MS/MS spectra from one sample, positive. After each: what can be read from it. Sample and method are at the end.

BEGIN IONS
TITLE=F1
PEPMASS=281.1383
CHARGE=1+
57.0335 10 C3H5O+
61.0285 5 C2H5O2+
69.0335 22 C4H5O+
83.0488 17 C5H7O+
85.0284 7 C4H5O2+
91.0385 6 C3H7O3+
104.9924 8
107.0850 23 C8H11+
111.0440 11 C6H7O2+
113.0595 4 C6H9O2+
119.0857 8 C9H11+
123.0807 5 C8H11O+
123.1163 6 C9H15+
129.0548 13 C6H9O3+
133.0648 5 C9H9O+
135.0803 100 C9H11O+
147.0652 10 C6H11O4+
END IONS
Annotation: Ion formula C15H21O5+; adduct and structure open. RT 1.3 min. Energy setting: 30.
Chance of each structure for C15H22O6 [M+H-H2O]+: 0.27 Cc1ccc(C2OC(CO)C(O)C(C(O)CO)O2)cc1C; 0.09 Cc1ccc(C2OCC(O)C(C(O)C(O)CO)O2)cc1C; 0.07 Cc1ccc(C2OCC(O)C(C(O)C(O)CO)O2)c(C)c1; 0.57 other

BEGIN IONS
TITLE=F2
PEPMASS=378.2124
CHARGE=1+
55.0546 68 C4H7+
57.0332 66 C3H5O+
66.0404 44
74.0965 64
85.0280 59 C4H5O2+
97.0652 52 C6H9O+
99.0444 100 C5H7O2+
101.0590 58 C5H9O2+
111.0814 59
113.0595 75 C6H9O2+
209.9766 49
END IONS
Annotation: Ion formula C17H32NO8+; adduct and structure open. RT 1.3 min. Energy setting: 30.

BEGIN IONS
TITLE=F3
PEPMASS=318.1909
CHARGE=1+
95.0854 37 C7H11+
97.0647 100 C6H9O+
99.0436 66 C5H7O2+
101.0598 46 C5H9O2+
113.0595 52 C6H9O2+
115.0750 59 C6H11O2+
123.0802 27 C8H11O+
127.0751 34 C7H11O2+
154.0891 24
END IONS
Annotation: Best ion formula, uncertain: C15H28NO6+. RT 1.3 min. Energy setting: 30.

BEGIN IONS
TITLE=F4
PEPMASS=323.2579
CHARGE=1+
55.9808 53
95.0857 86 C7H11+
109.1014 71 C8H13+
123.1171 55 C9H15+
133.1015 86 C10H13+
135.1166 94 C10H15+
137.0961 86 C9H13O+
149.1327 100 C11H17+
151.1128 77
151.1492 55
204.0175 57
END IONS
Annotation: Ion formula C20H35O3+; adduct and structure open. RT 1.3 min. Energy setting: 30.
Chance of each structure for C20H34O3 [M+H]+: 0.08 Darutigenol, CC1(C(O)CO)C=C2CCC3C(C)(C)C(O)CCC3(C)C2CC1; 0.04 8S-Plexaurolone, C=C(C)C1CCC(C)C(=O)CCC(C)CC(=O)CC(C)C(O)C1; 0.88 other

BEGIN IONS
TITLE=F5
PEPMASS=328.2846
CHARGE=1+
84.0806 79 C5H10N+
88.1120 100 C5H14N+
123.1172 56 C9H15+
127.1132 66
149.0599 93
END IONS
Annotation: Ion formula C19H38NO3+; adduct and structure open. RT 1.3 min. Energy setting: 30.
Chance of each structure: 0.09 CCCC(O)C(C(=O)OCC[N+](C)(CC)CC)C1CCCCC1 as [M]+; 0.09 14-oxo-14-(pentylamino)tetradecanoic acid, CCCCCNC(=O)CCCCCCCCCCCCC(=O)O as [M+H]+; 0.82 other

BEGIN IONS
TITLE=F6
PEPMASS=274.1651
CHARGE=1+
57.8967 41
94.0675 48
101.0605 40 C5H9O2+
111.0445 41 C6H7O2+
113.0600 85 C6H9O2+
193.1224 100 C12H17O2+ (loss of CH7NO3)
211.1331 58 C12H19O3+ (loss of CH5NO2)
221.1182 62
239.1279 100 C13H19O4+ (loss of H2O + NH3)
END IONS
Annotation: Likely formula C13H20O5 ([M+NH4]+, ion C13H24NO5+). RT 1.3 min. Energy setting: 30.

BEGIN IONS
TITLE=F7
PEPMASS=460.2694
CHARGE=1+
119.0854 100 C9H11+
129.0546 4 C6H9O3+
135.0803 31 C9H11O+
147.0650 4
281.1386 4
415.2119 4
END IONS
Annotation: Precursor ion composition C26H38NO6+; no structure assigned. RT 1.3 min. Energy setting: 30.

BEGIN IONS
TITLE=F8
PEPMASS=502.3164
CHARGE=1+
88.1119 100
119.0852 6 C9H11+
END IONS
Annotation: Precursor ion composition C29H44NO6+; no structure assigned. RT 1.3 min. Energy setting: 30.

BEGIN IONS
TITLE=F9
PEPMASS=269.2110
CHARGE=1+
109.1004 72 C8H13+
111.0441 64 C6H7O2+
111.0804 69 C7H11O+
121.1012 71 C9H13+
123.1167 96 C9H15+
137.1326 100 C10H17+
149.1324 50 C11H17+
165.0907 81
180.2002 55
251.2018 73
END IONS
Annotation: Ion formula C16H29O3+; adduct and structure open. RT 1.3 min. Energy setting: 30.
Chance of each structure for C16H28O3 [M+H]+: 0.29 COC(C)(C)CCCC(C)CC=CC(C)=CC(=O)O; 0.71 other

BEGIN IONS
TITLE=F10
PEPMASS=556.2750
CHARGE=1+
81.0698 15 C6H9+
99.0803 4 C6H11O+
153.0909 5 C9H13O2+
155.1065 4
225.1120 100 C12H17O4+
395.2063 8 C21H31O7+
467.2276 12 C24H35O9+ (loss of C3H7NO2)
END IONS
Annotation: Likely formula C27H38O11 ([M+NH4]+, ion C27H42NO11+). RT 1.3 min. Energy setting: 30.
Chance of each structure for C27H38O11 [M+NH4]+: 0.46 C=CC(=O)OCC(CC)(COCCC(=O)OCC(CC)(COC(=O)C=C)COC(=O)C=C)COC(=O)C=C; 0.04 C=CC(=O)OCCC(=O)OCC(CC)(COCC(CC)(COC(=O)C=C)COC(=O)C=C)COC(=O)C=C (in silico); 0.50 other

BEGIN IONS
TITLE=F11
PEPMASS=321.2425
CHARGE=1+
109.1009 93 C8H13+
151.1119 100 C10H15O+
250.9458 74
END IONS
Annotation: Ion formula C20H33O3+; adduct and structure open. RT 1.3 min. Energy setting: 30.

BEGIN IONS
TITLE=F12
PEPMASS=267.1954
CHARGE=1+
75.8756 68
109.1012 100 C8H13+
121.1011 81 C9H13+
123.0804 73 C8H11O+
267.1961 88 C16H27O3+ precursor
END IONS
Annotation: Ion formula C16H27O3+; adduct and structure open. RT 1.3 min. Energy setting: 30.
Chance of each structure for C16H26O3 [M+H]+: 0.09 [(5Z)-3,6,10-trimethyl-2-oxoundeca-5,9-dien-3-yl] acetate, CC(=O)OC(C)(CC=C(C)CCC=C(C)C)C(C)=O; 0.06 2-hydroxy-4,8,12-trimethyltrideca-3,7,11-trienoic acid, CC(C)=CCCC(C)=CCCC(C)=CC(O)C(=O)O; 0.04 methyl 2,2,5,9-tetramethyldec-8-en-3-yn-5-yl carbonate, COC(=O)OC(C)(C#CC(C)(C)C)CCC=C(C)C; 0.81 other

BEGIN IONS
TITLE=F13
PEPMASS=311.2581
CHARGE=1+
95.0857 88 C7H11+
109.1020 72 C8H13+
111.1162 77 C8H15+
113.0590 73 C6H9O2+
113.0957 94 C7H13O+
123.1163 75 C9H15+
137.1322 100 C10H17+
149.1318 96 C11H17+
END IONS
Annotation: Ion formula C19H35O3+; adduct and structure open. RT 1.3 min. Energy setting: 30.
Chance of each structure for C19H34O3 [M+H]+: 0.07 CCC=CC(CC)CC1(CC)CC(CC)C(CC(C)=O)OO1 (in silico); 0.05 CCC(C)CC(C)CC(C)CC(C)C1=C(C)C(=O)C(C)(O)O1; 0.88 other

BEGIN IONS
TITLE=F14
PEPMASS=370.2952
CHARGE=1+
60.0807 21 C3H10N+
85.0285 40 C4H5O2+
88.1120 100 C5H14N+
95.0855 29 C7H11+
340.8215 20
370.2973 20 C21H40NO4+ precursor
END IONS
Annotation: Ion formula C21H40NO4+; adduct and structure open. RT 1.4 min. Energy setting: 30.

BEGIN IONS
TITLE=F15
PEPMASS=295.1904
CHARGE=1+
83.0492 55 C5H7O+
123.0805 99 C8H11O+
133.0646 87 C9H9O+
149.0237 100 C8H5O3+
149.1322 76 C11H17+
END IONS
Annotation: Ion formula C17H27O4+; adduct and structure open. RT 1.4 min. Energy setting: 30.

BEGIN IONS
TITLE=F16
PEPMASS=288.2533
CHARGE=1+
88.0755 38 C4H10NO+
106.0866 100 C4H12NO2+
123.0804 27 C8H11O+
123.1163 26 C9H15+
206.8944 22
227.2012 29 C14H27O2+ (loss of C2H7NO)
END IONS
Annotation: Lauryl diethanolamide, CCCCCCCCCCCC(=O)N(CCO)CCO or a close isomer (C16H33NO3, [M+H]+). RT 1.4 min. Energy setting: 30.
Chance of each structure for C16H33NO3 [M+H]+: 0.15 Lauryl diethanolamide, CCCCCCCCCCCC(=O)N(CCO)CCO; 0.85 other

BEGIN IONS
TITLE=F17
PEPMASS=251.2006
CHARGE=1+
123.0809 57 C8H11O+
131.8395 40
151.1118 100 C10H15O+
194.9754 44
251.2012 86 C16H27O2+ precursor
END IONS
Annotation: Ion formula C16H27O2+; adduct and structure open. RT 1.4 min. Energy setting: 30.

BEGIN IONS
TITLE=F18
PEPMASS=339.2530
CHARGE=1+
51.0455 74
121.1013 100 C9H13+
132.1566 62
139.1109 92 C9H15O+
END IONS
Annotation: Ion formula C20H35O4+; adduct and structure open. RT 1.4 min. Energy setting: 30.

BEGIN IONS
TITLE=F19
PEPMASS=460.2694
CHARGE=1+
119.0855 100 C9H11+
129.0546 4 C6H9O3+
135.0803 30 C9H11O+
147.0650 4
281.1385 4 C15H21O5+
415.2127 4
END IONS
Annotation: Precursor ion composition C26H38NO6+; no structure assigned. RT 1.4 min. Energy setting: 30.

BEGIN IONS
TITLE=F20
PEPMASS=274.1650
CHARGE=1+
101.0597 38 C5H9O2+
113.0601 93 C6H9O2+
121.1007 30 C9H13+
169.1227 36 C10H17O2+
193.1216 83 C12H17O2+ (loss of CH7NO3)
211.1312 60
221.1169 76 C13H17O3+ (loss of 2 H2O + NH3)
228.0607 31
239.1278 100 C13H19O4+ (loss of H2O + NH3)
257.1387 28 C13H21O5+ (loss of NH3)
END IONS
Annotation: Likely formula C13H20O5 ([M+NH4]+, ion C13H24NO5+). RT 1.4 min. Energy setting: 30.
Chance of each structure for C13H20O5 [M+NH4]+: 0.19 CC1CC(C)(C2OC(=O)C(C)C(O)C2C)OC1=O; 0.08 CC(=O)C1(C)CC2(O)CC(C)(C(C)=O)OC2(C)O1; 0.73 other

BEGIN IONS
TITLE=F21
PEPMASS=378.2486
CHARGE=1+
57.0335 48 C3H5O+
73.0650 32 C4H9O+
88.1123 26
97.0648 100 C6H9O+
99.0441 68 C5H7O2+
101.0597 47 C5H9O2+
113.0602 27 C6H9O2+
115.0754 56 C6H11O2+
123.0798 28 C8H11O+
131.0704 52 C6H11O3+
135.8195 28
141.0909 26 C8H13O2+
151.1149 29
261.9314 26
313.3528 30
END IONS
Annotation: Ion formula C18H36NO7+; adduct and structure open. RT 1.4 min. Energy setting: 30.

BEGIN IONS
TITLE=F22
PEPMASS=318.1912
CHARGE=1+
95.0854 26 C7H11+
97.0648 82 C6H9O+
99.0436 100 C5H7O2+
101.0598 52 C5H9O2+
109.1013 21 C8H13+
111.0801 31 C7H11O+
113.0599 64 C6H9O2+
115.0758 54 C6H11O2+
123.0803 28 C8H11O+
134.1802 21
157.0858 57 C8H13O3+
158.8650 19
END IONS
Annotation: Best ion formula, uncertain: C15H28NO6+. RT 1.4 min. Energy setting: 30.

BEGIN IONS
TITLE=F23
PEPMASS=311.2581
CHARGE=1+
95.0858 74 C7H11+
107.0856 55 C8H11+
109.1014 84 C8H13+
113.0963 66 C7H13O+
115.8937 55
123.0806 74 C8H11O+
123.1172 62 C9H15+
127.1123 100 C8H15O+
267.2269 65
269.8087 63
293.2133 76
293.2527 62
END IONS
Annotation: Ion formula C19H35O3+; adduct and structure open. RT 1.4 min. Energy setting: 30.

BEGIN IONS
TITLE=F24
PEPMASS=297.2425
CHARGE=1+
95.0849 56 C7H11+
99.0803 42 C6H11O+
109.1012 100 C8H13+
111.0807 51 C7H11O+
123.1173 81 C9H15+
127.1118 95 C8H15O+
129.0911 64 C7H13O2+
133.1014 47 C10H13+
153.1276 85 C10H17O+
153.1908 45
279.2324 75 C18H31O2+ (loss of H2O)
END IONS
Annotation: Ion formula C18H33O3+; adduct and structure open. RT 1.5 min. Energy setting: 30.

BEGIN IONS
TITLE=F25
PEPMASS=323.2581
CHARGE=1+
58.0269 51
83.0492 69 C5H7O+
109.0652 52 C7H9O+
111.0803 100 C7H11O+
111.9411 58
113.0963 67 C7H13O+
121.1012 96 C9H13+
123.1168 86 C9H15+
127.1116 77 C8H15O+
135.1173 79 C10H15+
141.8570 52
223.1680 62 C14H23O2+
323.2589 63 C20H35O3+ precursor
END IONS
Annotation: Ion formula C20H35O3+; adduct and structure open. RT 1.5 min. Energy setting: 30.

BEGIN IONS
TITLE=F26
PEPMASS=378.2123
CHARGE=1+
57.0336 84 C3H5O+
71.0489 52 C4H7O+
74.0964 39
95.0855 36 C7H11+
97.0647 100 C6H9O+
99.0440 81 C5H7O2+
101.0597 46 C5H9O2+
111.0806 42 C7H11O+
113.0599 37 C6H9O2+
123.0804 42 C8H11O+
131.0706 33 C6H11O3+
141.0908 38 C8H13O2+
157.0866 30 C8H13O3+
END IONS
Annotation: Ion formula C17H32NO8+; adduct and structure open. RT 1.5 min. Energy setting: 30.

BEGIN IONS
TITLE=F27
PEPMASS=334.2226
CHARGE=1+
52.0183 25
57.0338 28 C3H5O+
59.0490 35 C3H7O+
97.0647 100 C6H9O+
99.0440 48 C5H7O2+
101.0595 88 C5H9O2+
109.0650 48 C7H9O+
111.0802 43 C7H11O+
113.0596 54 C6H9O2+
115.0752 34 C6H11O2+
131.0704 36 C6H11O3+
END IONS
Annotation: Ion formula C16H32NO6+; adduct and structure open. RT 1.5 min. Energy setting: 30.

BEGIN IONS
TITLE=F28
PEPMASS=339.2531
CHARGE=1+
99.0803 79 C6H11O+
109.1014 96 C8H13+
135.1169 100 C10H15+
157.2043 96
309.9061 75
END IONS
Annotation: Ion formula C20H35O4+; adduct and structure open. RT 1.5 min. Energy setting: 30.

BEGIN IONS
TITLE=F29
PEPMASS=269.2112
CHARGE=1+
109.1014 44 C8H13+
123.1167 100 C9H15+
168.1223 39
251.2007 67 C16H27O2+ (loss of H2O)
269.2111 43 C16H29O3+ precursor
END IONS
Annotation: Ion formula C16H29O3+; adduct and structure open. RT 1.5 min. Energy setting: 30.

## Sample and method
Organism: Caenorhabditis elegans
Instrument: Thermo Orbitrap ID-X Tribrid
Study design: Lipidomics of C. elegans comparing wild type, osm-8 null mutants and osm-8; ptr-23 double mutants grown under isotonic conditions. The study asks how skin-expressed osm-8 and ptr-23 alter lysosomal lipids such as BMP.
Time: day 1 adult
Material: whole worms (day 1 adults)
Method: positive mode lipidomics, C18
Genotype: osm-8(dr170) mutant
Medium: NGM plates with OP50, 51 mM NaCl
Project: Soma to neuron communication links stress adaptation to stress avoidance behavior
